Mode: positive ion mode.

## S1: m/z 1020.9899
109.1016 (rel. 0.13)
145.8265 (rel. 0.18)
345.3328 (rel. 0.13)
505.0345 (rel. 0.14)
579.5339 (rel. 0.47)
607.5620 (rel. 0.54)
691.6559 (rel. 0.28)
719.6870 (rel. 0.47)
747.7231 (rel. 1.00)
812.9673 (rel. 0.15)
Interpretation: Level 3: TG 62:0 | C65H126O6 | [M+NH4]+.
Peak assignments: 109.1016 C8H13+; 579.5339 C37H71O4+; 747.7231 C49H95O4+

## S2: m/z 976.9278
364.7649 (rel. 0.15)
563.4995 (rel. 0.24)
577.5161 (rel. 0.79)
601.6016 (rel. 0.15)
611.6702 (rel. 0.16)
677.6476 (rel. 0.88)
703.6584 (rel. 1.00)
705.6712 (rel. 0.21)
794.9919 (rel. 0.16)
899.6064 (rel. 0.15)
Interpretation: triacylglycerol; TG 59:1; C62H118O6; [M+NH4]+.
Peak assignments: 703.6584 C46H87O4+

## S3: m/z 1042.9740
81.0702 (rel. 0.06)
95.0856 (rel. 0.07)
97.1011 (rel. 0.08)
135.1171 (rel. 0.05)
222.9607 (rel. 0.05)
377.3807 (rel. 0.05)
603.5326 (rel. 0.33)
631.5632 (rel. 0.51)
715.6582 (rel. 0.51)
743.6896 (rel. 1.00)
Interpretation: Ion C67H128NO6+, likely [M+NH4]+ of C67H124O6; structure open. Likely class: Glycerolipids. Confidence 0.98.
Peak assignments: 81.0702 C6H9+; 95.0856 C7H11+; 97.1011 C7H13+; 135.1171 C10H15+; 603.5326 C39H71O4+; 715.6582 C47H87O4+; 743.6896 C49H91O4+

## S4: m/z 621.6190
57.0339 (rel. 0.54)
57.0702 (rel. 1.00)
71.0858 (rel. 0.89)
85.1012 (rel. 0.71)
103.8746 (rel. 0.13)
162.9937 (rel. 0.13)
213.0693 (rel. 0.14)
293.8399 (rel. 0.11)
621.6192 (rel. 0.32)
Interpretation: Formula only (level 4): ion C41H81O3+; adduct uncertain.
Peak assignments: 57.0339 C3H5O+; 57.0702 C4H9+; 71.0858 C5H11+; 85.1012 C6H13+; 621.6192 precursor

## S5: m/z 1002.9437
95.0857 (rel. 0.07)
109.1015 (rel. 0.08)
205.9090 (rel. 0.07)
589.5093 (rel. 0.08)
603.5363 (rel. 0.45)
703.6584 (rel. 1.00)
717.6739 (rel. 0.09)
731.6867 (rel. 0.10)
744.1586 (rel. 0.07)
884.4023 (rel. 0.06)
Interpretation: [M+NH4]+ of TG 61:2, C64H120O6 (rule-based lipid annotation).
Peak assignments: 95.0857 C7H11+; 109.1015 C8H13+; 603.5363 C39H71O4+; 703.6584 C46H87O4+; 717.6739 C47H89O4+

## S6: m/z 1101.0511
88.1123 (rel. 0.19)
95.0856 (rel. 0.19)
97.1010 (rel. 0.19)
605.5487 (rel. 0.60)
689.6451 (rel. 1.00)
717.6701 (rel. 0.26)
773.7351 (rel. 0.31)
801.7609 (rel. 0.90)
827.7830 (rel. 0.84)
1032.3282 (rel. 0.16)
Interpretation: Ion formula probably C71H138NO6+.
Peak assignments: 95.0856 C7H11+; 97.1010 C7H13+; 689.6451 C45H85O4+; 773.7351 C51H97O4+; 827.7830 C55H103O4+

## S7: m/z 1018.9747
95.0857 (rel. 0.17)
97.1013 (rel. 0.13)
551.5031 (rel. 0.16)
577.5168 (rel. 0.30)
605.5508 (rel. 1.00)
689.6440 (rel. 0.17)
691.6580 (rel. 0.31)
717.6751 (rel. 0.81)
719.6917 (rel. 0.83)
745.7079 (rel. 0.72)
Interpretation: Lipid: TG 62:1 (C65H124O6, [M+NH4]+).
Peak assignments: 95.0857 C7H11+; 97.1013 C7H13+; 577.5168 C37H69O4+; 605.5508 C39H73O4+; 689.6440 C45H85O4+; 691.6580 C45H87O4+; 717.6751 C47H89O4+; 719.6917 C47H91O4+; 745.7079 C49H93O4+

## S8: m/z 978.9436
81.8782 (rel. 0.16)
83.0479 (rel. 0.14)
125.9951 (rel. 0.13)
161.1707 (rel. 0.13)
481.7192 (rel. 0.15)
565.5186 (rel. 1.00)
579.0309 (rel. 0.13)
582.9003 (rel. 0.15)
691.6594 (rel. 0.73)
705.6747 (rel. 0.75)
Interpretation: triacylglycerol; TG 59:0; C62H120O6; [M+NH4]+. Only the total of carbons and double bonds is known.
Peak assignments: 565.5186 C36H69O4+; 691.6594 C45H87O4+; 705.6747 C46H89O4+

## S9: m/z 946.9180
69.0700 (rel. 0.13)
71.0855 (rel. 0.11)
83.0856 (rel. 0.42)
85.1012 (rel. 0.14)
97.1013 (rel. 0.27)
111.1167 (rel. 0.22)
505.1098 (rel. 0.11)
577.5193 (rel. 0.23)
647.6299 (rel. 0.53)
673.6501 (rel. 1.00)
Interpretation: Ion formula probably C61H120NO5+.
Peak assignments: 69.0700 C5H9+; 71.0855 C5H11+; 83.0856 C6H11+; 85.1012 C6H13+; 97.1013 C7H13+; 111.1167 C8H15+; 577.5193 C37H69O4+; 673.6501 C45H85O3+

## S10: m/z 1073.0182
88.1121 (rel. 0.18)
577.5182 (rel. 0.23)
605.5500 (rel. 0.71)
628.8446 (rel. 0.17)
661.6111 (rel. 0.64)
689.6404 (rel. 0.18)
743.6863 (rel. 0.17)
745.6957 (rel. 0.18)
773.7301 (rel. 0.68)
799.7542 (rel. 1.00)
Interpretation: Ion formula probably C69H134NO6+.
Peak assignments: 605.5500 C39H73O4+; 661.6111 C43H81O4+; 745.6957 C48H91NO4+•; 799.7542 C53H99O4+

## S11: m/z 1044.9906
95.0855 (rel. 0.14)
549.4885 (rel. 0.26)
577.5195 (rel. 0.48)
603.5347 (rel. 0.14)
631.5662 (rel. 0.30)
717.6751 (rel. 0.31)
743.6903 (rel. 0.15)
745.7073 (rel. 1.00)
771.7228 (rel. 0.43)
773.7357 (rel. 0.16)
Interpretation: Ion formula probably C67H130NO6+.
Peak assignments: 95.0855 C7H11+; 577.5195 C37H69O4+; 603.5347 C39H71O4+; 631.5662 C41H75O4+; 717.6751 C47H89O4+; 743.6903 C49H91O4+; 745.7073 C49H93O4+; 771.7228 C51H95O4+; 773.7357 C51H97O4+

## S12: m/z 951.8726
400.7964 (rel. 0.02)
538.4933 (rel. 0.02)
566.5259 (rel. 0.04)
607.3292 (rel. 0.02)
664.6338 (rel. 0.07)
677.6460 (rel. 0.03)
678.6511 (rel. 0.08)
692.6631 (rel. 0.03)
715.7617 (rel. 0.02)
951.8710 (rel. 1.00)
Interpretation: Ion formula probably C61H116NaO5+.
Peak assignments: 677.6460 C44H85O4+; 951.8710 precursor

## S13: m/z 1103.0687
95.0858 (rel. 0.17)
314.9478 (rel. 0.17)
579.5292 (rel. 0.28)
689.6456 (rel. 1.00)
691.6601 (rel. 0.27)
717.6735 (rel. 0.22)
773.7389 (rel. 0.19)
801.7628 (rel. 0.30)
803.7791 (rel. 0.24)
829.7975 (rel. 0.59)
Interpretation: Ion formula probably C71H140NO6+.
Peak assignments: 95.0858 C7H11+; 689.6456 C45H85O4+; 691.6601 C45H87O4+; 717.6735 C47H89O4+; 773.7389 C51H97O4+; 829.7975 C55H105O4+

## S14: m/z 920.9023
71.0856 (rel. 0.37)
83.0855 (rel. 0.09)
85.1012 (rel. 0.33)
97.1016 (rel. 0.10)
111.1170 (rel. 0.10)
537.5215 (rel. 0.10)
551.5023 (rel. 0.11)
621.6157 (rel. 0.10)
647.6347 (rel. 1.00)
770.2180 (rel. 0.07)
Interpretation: Level 4: C59H114O5 | [M+NH4]+.
Peak assignments: 71.0856 C5H11+; 83.0855 C6H11+; 85.1012 C6H13+; 97.1016 C7H13+; 111.1170 C8H15+; 551.5023 C35H67O4+; 621.6157 C41H81O3+; 647.6347 C43H83O3+

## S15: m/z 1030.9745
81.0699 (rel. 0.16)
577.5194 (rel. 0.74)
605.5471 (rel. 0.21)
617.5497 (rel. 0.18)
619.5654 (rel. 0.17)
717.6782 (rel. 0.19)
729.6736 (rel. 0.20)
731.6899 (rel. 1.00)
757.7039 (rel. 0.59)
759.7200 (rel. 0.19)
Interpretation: Ion formula probably C66H128NO6+.
Peak assignments: 81.0699 C6H9+; 577.5194 C37H69O4+; 617.5497 C40H73O4+; 619.5654 C40H75O4+; 717.6782 C47H89O4+; 729.6736 C48H89O4+; 731.6899 C48H91O4+; 757.7039 C50H93O4+; 759.7200 C50H95O4+

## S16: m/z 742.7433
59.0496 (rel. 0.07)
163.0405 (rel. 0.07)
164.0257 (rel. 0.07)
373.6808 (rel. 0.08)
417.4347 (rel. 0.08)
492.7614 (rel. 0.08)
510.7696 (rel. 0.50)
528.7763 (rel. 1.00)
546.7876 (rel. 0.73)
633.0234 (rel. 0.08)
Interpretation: Unknown.

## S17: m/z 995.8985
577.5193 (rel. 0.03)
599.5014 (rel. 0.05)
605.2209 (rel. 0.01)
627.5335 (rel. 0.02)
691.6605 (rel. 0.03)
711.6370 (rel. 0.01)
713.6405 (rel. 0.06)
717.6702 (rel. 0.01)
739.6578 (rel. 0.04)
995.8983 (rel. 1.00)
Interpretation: Ion formula probably C63H120NaO6+.
Peak assignments: 599.5014 C37H68NaO4+; 627.5335 C39H72NaO4+; 713.6405 C45H86NaO4+; 717.6702 C45H90NaO4+; 739.6578 C47H88NaO4+; 995.8983 precursor

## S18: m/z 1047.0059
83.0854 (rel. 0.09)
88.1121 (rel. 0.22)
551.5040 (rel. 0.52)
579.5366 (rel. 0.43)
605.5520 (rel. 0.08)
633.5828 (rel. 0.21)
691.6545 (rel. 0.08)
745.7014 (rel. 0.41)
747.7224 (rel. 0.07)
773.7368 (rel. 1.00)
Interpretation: The ion is C67H132NO6+. Confidence 0.92.
Peak assignments: 83.0854 C6H11+; 579.5366 C37H71O4+; 605.5520 C39H73O4+; 633.5828 C41H77O4+; 747.7224 C49H95O4+; 773.7368 C51H97O4+

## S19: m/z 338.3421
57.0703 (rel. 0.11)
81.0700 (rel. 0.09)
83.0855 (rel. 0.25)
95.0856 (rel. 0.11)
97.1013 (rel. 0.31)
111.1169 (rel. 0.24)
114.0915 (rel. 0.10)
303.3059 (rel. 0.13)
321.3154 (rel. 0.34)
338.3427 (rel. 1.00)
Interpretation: Lipid FA 22:1 amide (C22H43NO, [M+H]+); chains and positions are not fixed. Confidence 0.97.
Peak assignments: 57.0703 C4H9+; 81.0700 C6H9+; 83.0855 C6H11+; 95.0856 C7H11+; 97.1013 C7H13+; 111.1169 C8H15+; 114.0915 C6H12NO+; 303.3059 C22H39+; 321.3154 C22H41O+; 338.3427 precursor

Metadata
Source: Homo sapiens
Instrument: Thermo Q Exactive Orbitrap
Study design: Lipidomics of prostate cancer 22Rv1 cells comparing control with two CRISPR knockouts of THEM6, a gene linked to treatment resistance and lipid homeostasis. Each cell line was extracted in three biological replicates with three technical injections each.
Extract: butanol-methanol 1:1
Strain: 22Rv1
Material: prostate cancer cells
Genotype: THEM6 knockout 1 (CRISPR)
This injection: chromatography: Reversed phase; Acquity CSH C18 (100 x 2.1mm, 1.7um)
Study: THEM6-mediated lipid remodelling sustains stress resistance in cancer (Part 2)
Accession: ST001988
